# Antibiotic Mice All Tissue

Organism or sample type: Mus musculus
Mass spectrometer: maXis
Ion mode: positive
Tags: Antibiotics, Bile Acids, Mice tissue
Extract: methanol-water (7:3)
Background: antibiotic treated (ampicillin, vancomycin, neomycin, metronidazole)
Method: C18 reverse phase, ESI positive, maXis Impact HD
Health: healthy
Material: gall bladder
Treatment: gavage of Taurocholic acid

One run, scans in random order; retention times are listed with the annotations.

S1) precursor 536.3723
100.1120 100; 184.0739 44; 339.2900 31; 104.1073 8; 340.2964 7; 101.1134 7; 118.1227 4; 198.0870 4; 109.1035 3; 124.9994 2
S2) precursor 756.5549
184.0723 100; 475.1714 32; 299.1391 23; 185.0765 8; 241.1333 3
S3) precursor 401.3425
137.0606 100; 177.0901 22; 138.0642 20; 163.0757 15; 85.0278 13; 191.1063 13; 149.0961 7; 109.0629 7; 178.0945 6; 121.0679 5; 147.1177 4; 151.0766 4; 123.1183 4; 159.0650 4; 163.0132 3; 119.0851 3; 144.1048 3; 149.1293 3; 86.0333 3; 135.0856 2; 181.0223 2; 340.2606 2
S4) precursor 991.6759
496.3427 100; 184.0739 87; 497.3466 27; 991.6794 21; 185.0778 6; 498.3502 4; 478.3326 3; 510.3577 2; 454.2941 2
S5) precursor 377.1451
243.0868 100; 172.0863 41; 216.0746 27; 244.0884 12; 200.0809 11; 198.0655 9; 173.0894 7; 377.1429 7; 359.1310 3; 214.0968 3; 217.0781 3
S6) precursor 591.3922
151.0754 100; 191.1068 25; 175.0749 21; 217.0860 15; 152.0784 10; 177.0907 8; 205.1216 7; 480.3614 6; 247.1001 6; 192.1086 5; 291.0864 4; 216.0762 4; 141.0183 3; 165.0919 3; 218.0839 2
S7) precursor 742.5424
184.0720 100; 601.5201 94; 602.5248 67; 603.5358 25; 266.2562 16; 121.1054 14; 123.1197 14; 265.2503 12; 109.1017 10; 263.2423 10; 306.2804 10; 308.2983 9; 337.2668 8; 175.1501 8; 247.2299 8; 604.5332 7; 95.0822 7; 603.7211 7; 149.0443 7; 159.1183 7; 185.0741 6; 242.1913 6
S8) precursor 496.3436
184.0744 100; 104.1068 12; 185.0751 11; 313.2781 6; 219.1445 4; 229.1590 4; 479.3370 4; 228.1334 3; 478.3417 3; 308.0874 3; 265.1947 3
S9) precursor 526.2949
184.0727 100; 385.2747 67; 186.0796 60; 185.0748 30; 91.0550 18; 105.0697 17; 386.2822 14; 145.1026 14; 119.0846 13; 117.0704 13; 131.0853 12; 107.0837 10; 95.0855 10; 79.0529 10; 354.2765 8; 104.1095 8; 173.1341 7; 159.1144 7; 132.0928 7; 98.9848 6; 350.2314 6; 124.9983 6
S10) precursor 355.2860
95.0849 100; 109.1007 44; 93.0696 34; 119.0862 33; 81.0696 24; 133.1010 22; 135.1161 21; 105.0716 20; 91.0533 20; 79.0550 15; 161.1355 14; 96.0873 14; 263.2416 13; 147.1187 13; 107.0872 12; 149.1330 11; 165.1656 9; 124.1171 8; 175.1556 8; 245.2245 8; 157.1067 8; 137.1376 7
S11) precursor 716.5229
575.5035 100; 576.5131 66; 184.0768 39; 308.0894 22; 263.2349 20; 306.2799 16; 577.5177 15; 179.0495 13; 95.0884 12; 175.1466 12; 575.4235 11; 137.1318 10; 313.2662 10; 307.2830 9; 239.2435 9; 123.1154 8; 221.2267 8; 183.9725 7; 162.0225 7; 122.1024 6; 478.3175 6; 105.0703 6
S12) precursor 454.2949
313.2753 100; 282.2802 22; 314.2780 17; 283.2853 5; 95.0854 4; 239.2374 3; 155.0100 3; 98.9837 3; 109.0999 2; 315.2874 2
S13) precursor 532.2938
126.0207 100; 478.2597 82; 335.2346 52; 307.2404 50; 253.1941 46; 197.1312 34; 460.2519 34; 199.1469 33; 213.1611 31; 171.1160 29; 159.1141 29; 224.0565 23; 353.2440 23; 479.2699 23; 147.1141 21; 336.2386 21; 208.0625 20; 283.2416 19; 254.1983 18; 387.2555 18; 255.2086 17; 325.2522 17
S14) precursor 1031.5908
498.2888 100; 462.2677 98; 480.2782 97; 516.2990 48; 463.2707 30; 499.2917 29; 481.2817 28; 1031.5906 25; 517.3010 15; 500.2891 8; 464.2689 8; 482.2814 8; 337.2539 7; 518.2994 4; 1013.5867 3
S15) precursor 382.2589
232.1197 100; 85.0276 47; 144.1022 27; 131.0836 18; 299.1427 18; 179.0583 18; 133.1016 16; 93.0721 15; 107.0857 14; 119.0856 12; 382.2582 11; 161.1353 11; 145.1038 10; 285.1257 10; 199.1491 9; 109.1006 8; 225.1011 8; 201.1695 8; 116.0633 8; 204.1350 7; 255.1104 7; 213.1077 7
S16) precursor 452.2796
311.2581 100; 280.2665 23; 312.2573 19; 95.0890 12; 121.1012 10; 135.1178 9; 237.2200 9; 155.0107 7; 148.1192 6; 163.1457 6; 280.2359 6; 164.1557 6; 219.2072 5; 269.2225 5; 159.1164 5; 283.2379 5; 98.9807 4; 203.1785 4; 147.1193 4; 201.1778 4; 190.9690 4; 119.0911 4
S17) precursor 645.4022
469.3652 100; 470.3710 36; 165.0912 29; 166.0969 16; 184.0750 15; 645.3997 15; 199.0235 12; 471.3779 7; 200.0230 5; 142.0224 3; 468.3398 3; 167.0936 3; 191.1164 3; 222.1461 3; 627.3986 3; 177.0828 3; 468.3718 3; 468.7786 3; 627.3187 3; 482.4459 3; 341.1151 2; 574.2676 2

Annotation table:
S1 (536.3723): lysophosphatidylcholine; LPC 19:1; C27H54NO7P; [M+H]+. tR 7.2 min.
Assigned peaks: 339.2900: C21H39O3+; 198.0870: C6H17NO4P+; 118.1227: C6H16NO+; 104.1073: C5H14NO+; 100.1120: C6H14N+
S2 (756.5549): [M+H]+ of PC 34:3, C42H78NO8P (rule-based lipid annotation). tR 5.8 min.
Assigned peaks: 299.1391: C15H24O4P+; 184.0723: C5H15NO4P+
S3 (401.3425): Ion formula C27H45O2+; adduct and structure open. Likely class: Prenol lipids. tR 7.2 min.
Candidates for C27H44O2 [M+H]+, with the chance of each: CC(=CCCC1(C)CCc2cc(O)cc(C)c2O1)CCCC(C)CCCC(C)C, p=30%; not listed, p=70%
Assigned peaks: 191.1063: C12H15O2+; 177.0901: C11H13O2+; 163.0757: C10H11O2+; 149.0961: C10H13O+; 147.1177: C11H15+; 137.0606: C8H9O2+; 85.0278: C4H5O2+
S4 (991.6759): Ion formula C48H101N2O14P2+; adduct and structure open. Likely class: Glycerophospholipids. tR 6.6 min.
S5 (377.1451): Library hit: Riboflavin; C17H20N4O6; [M+H]+; Cc1cc2nc3c(O)nc(=O)nc-3n(CC(O)C(O)C(O)CO)c2cc1C. Class: Organoheterocyclic compounds > Pteridines and derivatives. tR 3.2 min.
Assigned peaks: 377.1429: C17H21N4O6+ precursor; 216.0746: C11H10N3O2+; 214.0968: C12H12N3O+; 200.0809: C11H10N3O+; 198.0655: C11H8N3O+; 172.0863: C10H10N3+
S6 (591.3922): Ion formula C34H55O8+; adduct and structure open. Likely class: Prenol lipids. tR 7.3 min.
Assigned peaks: 291.0864: C15H15O6+; 217.0860: C13H13O3+; 205.1216: C13H17O2+; 191.1068: C12H15O2+; 177.0907: C11H13O2+; 175.0749: C11H11O2+; 151.0754: C9H11O2+
S7 (742.5424): Ion formula C41H77NO8P+; adduct and structure open. Likely class: Glycerophospholipids. tR 7.6 min.
Assigned peaks: 603.5358: C39H71O4+; 602.5248: C35H73NO4P+; 601.5201: C39H69O4+; 306.2804: C20H36NO+; 265.2503: C18H33O+; 242.1913: C17H24N+; 184.0720: C5H15NO4P+; 149.0443: C5H9O5+; 109.1017: C8H13+
S8 (496.3436): Ion formula C24H51NO7P+; adduct and structure open. Likely class: Glycerophospholipids. tR 7.6 min.
Assigned peaks: 184.0744: C12H10NO+; 104.1068: C5H14NO+
S9 (526.2949): Ion formula C27H45NO7P+; adduct and structure open. Likely class: Glycerophospholipids. tR 6.3 min.
Assigned peaks: 386.2822: C21H41NO3P+; 385.2747: C25H37O3+; 350.2314: C20H32NO4+; 184.0727: C5H15NO4P+; 131.0853: C10H11+; 124.9983: C2H6O4P+; 119.0846: C9H11+; 117.0704: C9H9+; 105.0697: C8H9+; 98.9848: H4O4P+; 95.0855: C7H11+; 91.0550: C7H7+; 79.0529: C6H7+
S10 (355.2860): C21H39O4+; most likely C21H38O4 as [M+H]+. No structure assigned. Likely class: Fatty Acyls. tR 7.8 min.
Assigned peaks: 245.2245: C18H29+; 149.1330: C11H17+; 135.1161: C10H15+; 133.1010: C10H13+; 119.0862: C9H11+; 109.1007: C8H13+; 95.0849: C7H11+; 93.0696: C7H9+; 91.0533: C7H7+; 81.0696: C6H9+; 79.0550: C6H7+
S11 (716.5229): Ion formula C39H75NO8P+; adduct and structure open. Likely class: Glycerophospholipids. tR 7.3 min.
Assigned peaks: 576.5131: C33H71NO4P+; 575.5035: C37H67O4+; 306.2799: C20H36NO+; 263.2349: C18H31O+; 221.2267: C16H29+; 179.0495: C13H7O+; 175.1466: C13H19+; 137.1318: C10H17+; 123.1154: C9H15+; 105.0703: C8H9+
S12 (454.2949): Lipid: LPE 16:0 (C21H44NO7P, [M+H]+). Branching and the place of the chain on the backbone are not determined. tR 6.6 min.
Assigned peaks: 313.2753: C19H37O3+; 282.2802: C18H36NO+
S13 (532.2938): C26H46NO8S+; most likely C26H45NO8S as [M+H]+. No structure assigned. Likely class: Steroids and steroid derivatives. tR 4.0 min.
Candidates for C26H45NO8S [M+H]+, with the chance of each: CC(CC(O)C(=O)NCCS(=O)(=O)O)C1CCC2C3C(O)CC4CC(O)CCC4(C)C3CC(O)C12C, p=45%; CC(CC(O)C(=O)NCCS(=O)(=O)O)C1CC(O)C2C3C(O)CC4CC(O)CCC4(C)C3CCC12C, p=7%; not listed, p=48%
Assigned peaks: 479.2699: C26H41NO5S+•; 478.2597: C26H40NO5S+ (3 H2O lost); 460.2519: C26H38NO4S+ (H8O4 lost); 387.2555: C21H39O4S+; 353.2440: C24H33O2+; 335.2346: C24H31O+; 325.2522: C23H33O+; 307.2404: C23H31+; 283.2416: C21H31+; 255.2086: C19H27+; 253.1941: C19H25+; 224.0565: C7H14NO5S+; 208.0625: C7H14NO4S+; 199.1469: C15H19+; 197.1312: C15H17+; 171.1160: C13H15+; 126.0207: C2H8NO3S+
S14 (1031.5908): Ion formula C52H91N2O14S2+; adduct and structure open. Likely class: Steroids and steroid derivatives. tR 4.2 min.
Assigned peaks: 1031.5906: C52H91N2O14S2+ precursor; 500.2891: C22H46NO9S+
S15 (382.2589): Level 3: CAR 14:3;O | C21H35NO5 | [M+H]+. tR 5.4 min.
Assigned peaks: 382.2582: C21H36NO5+ precursor; 199.1491: C15H19+; 179.0583: C9H9NO3+•; 144.1022: C7H14NO2+; 133.1016: C10H13+; 119.0856: C9H11+; 109.1006: C8H13+; 107.0857: C8H11+; 85.0276: C4H5O2+
S16 (452.2796): Level 3: LPE 16:1 | C21H42NO7P | [M+H]+. The chain is known only by its carbons and double bonds. tR 6.2 min.
Assigned peaks: 311.2581: C19H35O3+; 237.2200: C16H29O+; 159.1164: C12H15+; 155.0107: C3H8O5P+; 121.1012: C9H13+
S17 (645.4022): C35H58NaO9+; most likely C35H58O9 as [M+Na]+. No structure assigned. tR 7.5 min.
Assigned peaks: 645.3997: C35H58NaO9+ precursor; 471.3779: C29H52NaO3+; 199.0235: C8H7O6+; 165.0912: C10H13O2+
